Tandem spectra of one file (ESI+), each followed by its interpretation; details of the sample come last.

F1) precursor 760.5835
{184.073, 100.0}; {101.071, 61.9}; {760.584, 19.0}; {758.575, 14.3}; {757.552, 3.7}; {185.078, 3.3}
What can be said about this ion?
[M+H]+ of PC 34:1, C42H82NO8P (rule-based lipid annotation). Only the total of carbons and double bonds is known. Retention 13.5 min.
Peak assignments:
- 184.073 C5H15NO4P+
- 760.584 C42H83NO8P+ precursor

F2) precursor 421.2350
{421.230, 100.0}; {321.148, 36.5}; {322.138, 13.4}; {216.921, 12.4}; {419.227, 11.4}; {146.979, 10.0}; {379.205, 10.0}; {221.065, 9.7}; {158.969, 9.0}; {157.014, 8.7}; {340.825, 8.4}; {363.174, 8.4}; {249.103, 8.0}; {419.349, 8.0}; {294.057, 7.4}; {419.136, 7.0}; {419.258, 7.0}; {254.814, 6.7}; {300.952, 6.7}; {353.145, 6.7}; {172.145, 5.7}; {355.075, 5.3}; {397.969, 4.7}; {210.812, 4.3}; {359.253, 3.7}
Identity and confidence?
Unassigned. Retention 13.8 min.

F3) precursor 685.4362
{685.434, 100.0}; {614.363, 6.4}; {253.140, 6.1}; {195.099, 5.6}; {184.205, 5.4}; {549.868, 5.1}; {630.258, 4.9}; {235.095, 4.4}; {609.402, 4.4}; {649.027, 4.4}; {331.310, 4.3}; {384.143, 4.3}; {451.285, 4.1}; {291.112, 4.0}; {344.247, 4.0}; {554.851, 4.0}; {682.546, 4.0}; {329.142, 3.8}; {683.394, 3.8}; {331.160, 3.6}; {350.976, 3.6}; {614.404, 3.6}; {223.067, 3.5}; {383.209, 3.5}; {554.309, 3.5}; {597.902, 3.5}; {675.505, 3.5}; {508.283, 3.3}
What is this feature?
No confident match or formula. Retention 13.9 min.

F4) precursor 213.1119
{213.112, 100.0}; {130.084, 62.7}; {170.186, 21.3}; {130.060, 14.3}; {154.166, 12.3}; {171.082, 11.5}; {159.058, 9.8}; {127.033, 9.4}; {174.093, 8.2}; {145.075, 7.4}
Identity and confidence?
Unknown. Retention 14.0 min.

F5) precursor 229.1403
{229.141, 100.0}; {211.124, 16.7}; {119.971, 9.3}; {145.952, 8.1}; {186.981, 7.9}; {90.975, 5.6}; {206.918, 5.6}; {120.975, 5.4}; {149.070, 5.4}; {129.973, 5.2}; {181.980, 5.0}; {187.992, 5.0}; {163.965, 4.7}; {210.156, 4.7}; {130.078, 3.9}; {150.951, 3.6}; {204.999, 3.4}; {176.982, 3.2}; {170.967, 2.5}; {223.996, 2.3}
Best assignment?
Not annotated. Retention 14.0 min.

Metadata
Instrument: maXis
Run type: pooled QC
Title: CalTech murine model autism study
Repository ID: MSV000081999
